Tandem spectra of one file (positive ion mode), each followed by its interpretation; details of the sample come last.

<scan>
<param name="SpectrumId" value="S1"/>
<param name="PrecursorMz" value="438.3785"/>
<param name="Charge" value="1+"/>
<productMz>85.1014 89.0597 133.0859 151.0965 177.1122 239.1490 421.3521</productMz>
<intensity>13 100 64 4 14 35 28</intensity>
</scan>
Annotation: C23H52NO6+; most likely C23H48O6 as [M+NH4]+. No structure assigned. Class: Organooxygen compounds. Estimated probability 0.99. RT = 11.1 min.
Structure candidates for C23H48O6 [M+NH4]+, most likely first: 2-[2-[2-[2-(2-tridecoxyethoxy)ethoxy]ethoxy]ethoxy]ethanol, CCCCCCCCCCCCCOCCOCCOCCOCCOCCO 30%; something else 70%

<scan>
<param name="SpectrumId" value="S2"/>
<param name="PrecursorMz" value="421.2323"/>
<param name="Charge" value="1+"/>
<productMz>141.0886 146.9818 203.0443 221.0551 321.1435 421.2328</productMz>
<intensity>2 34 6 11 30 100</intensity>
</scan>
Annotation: C18H39NaO7P+; most likely C18H39O7P as [M+Na]+. No structure assigned. Class: Organic phosphoric acids and derivatives. Estimated probability 1.00. RT = 10.4 min.
Structure candidates for C18H39O7P [M+Na]+, most likely first: Tri(butoxyethyl)phosphate, CCCCOCCOP(=O)(OCCOCCCC)OCCOCCCC 17%; something else 83%

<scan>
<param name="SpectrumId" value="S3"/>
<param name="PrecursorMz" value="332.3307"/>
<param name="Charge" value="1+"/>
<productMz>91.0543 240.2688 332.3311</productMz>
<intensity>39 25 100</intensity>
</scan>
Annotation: Benzyl-dimethyl-tetradecylammonium, CCCCCCCCCCCCCC[N+](C)(C)Cc1ccccc1 or a close isomer (C23H42N, [M]+). Class: Benzene and substituted derivatives. Estimated probability 0.99. RT = 13.1 min.
Structure candidates for C23H42N [M]+, most likely first: Benzyl-dimethyl-tetradecylammonium, CCCCCCCCCCCCCC[N+](C)(C)Cc1ccccc1 99%; something else 1%

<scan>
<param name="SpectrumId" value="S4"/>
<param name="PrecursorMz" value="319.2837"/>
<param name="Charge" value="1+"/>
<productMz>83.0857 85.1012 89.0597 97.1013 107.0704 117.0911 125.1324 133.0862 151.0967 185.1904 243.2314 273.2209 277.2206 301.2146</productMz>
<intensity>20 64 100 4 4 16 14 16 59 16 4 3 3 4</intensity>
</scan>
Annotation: Ion formula C18H39O4+; adduct and structure open. Class: Organooxygen compounds. Estimated probability 0.97. RT = 10.7 min

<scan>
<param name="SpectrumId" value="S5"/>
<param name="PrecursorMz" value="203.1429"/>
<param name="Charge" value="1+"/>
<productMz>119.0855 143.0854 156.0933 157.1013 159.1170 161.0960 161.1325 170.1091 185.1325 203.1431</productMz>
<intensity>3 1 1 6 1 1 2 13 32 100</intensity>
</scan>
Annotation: Ion formula C14H19O+; adduct and structure open. Estimated probability 1.00. RT = 10.4 min

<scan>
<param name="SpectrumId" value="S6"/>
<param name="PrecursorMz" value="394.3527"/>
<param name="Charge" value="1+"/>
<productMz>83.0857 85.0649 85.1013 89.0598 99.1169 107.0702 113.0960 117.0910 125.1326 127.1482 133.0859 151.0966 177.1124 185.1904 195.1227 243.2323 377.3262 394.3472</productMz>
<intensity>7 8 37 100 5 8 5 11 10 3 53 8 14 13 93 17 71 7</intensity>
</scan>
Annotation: C21H48NO5+; most likely C21H44O5 as [M+NH4]+. No structure assigned. Class: Organooxygen compounds. Estimated probability 0.96. RT = 10.9 min.
Structure candidates for C21H44O5 [M+NH4]+, most likely first: 2-[2-[2-(2-tridecoxyethoxy)ethoxy]ethoxy]ethanol, CCCCCCCCCCCCCOCCOCCOCCOCCO 39%; 2-[2-[2-[2-(11-methyldodecoxy)ethoxy]ethoxy]ethoxy]ethanol, CC(C)CCCCCCCCCCOCCOCCOCCOCCO 11%; CCCCCCCCCC(C)CCOCCOCCOCCOCCO (in silico) 3%; something else 47%

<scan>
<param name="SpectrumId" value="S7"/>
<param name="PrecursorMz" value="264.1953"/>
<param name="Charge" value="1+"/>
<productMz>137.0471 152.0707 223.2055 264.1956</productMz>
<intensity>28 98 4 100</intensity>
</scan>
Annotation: C16H26NO2+; most likely C16H25NO2 as [M+H]+. No structure assigned. Class: Benzene and substituted derivatives. Estimated probability 0.99. RT = 10.8 min.
Structure candidates for C16H25NO2 [M+H]+, most likely first: 2-ethylhexyl 4-(methylamino)benzoate, CCCCC(CC)COC(=O)c1ccc(NC)cc1 30%; octan-2-yl 4-(methylamino)benzoate, CCCCCCC(C)OC(=O)c1ccc(NC)cc1 8%; something else 62%

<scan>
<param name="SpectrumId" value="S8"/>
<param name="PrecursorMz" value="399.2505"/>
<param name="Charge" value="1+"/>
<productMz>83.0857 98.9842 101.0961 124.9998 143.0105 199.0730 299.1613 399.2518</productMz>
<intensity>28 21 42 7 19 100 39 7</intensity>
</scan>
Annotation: Putatively Tri(butoxyethyl)phosphate (C18H39O7P, [M+H]+): CCCCOCCOP(=O)(OCCOCCCC)OCCOCCCC. RT = 10.4 min

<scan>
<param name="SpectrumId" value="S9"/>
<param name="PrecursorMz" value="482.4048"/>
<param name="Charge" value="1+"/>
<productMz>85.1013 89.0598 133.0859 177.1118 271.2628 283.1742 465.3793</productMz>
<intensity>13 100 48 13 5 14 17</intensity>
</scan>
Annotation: C25H56NO7+; most likely C25H52O7 as [M+NH4]+. No structure assigned. Class: Organooxygen compounds. Estimated probability 0.98. RT = 11.1 min.
Structure candidates for C25H52O7 [M+NH4]+, most likely first: CCCCCCCCCCCCCOCCOCCOCCOCCOCCOCCO 30%; CC(C)CCCCCCCCCCOCCOCCOCCOCCOCCOCCO 9%; something else 61%

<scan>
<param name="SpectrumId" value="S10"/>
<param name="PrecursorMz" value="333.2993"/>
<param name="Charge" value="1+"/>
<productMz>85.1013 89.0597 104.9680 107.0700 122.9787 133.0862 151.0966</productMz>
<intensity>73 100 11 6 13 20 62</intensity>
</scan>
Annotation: Ion formula C19H41O4+; adduct and structure open. Class: Organooxygen compounds. Estimated probability 1.00. RT = 10.9 min

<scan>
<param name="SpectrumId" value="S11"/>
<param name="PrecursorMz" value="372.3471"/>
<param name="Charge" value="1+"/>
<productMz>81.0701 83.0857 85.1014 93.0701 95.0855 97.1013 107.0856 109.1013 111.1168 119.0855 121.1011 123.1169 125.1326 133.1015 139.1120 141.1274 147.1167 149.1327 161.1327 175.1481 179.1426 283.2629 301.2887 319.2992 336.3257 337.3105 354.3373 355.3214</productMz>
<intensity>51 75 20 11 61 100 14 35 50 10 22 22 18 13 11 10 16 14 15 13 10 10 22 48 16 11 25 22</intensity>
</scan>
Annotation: Ion formula C22H46NO3+; adduct and structure open. Estimated probability 1.00. RT = 10.5 min

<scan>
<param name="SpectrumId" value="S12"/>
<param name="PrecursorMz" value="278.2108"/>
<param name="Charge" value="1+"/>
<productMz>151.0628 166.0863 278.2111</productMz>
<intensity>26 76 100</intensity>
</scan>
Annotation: Putatively 2-Ethylhexyl 4-(dimethylamino)benzoate (C17H27NO2, [M+H]+): CCCCC(CC)COC(=O)c1ccc(N(C)C)cc1 Ambiguous: Terbucarb (CNC(=O)Oc1c(C(C)(C)C)cc(C)cc1C(C)(C)C) fits too. (Benzenoids / Benzene and substituted derivatives). RT = 11.1 min

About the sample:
Source given for the study: environmental samples
Acquired on: Q Exactive
Preparation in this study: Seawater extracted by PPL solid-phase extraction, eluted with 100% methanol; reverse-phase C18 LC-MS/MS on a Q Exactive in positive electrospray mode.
Material: seawater dissolved organic matter
Method: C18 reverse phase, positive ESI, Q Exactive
Latitude and longitude as deposited: 34.85 N, 121.57 W
Extract: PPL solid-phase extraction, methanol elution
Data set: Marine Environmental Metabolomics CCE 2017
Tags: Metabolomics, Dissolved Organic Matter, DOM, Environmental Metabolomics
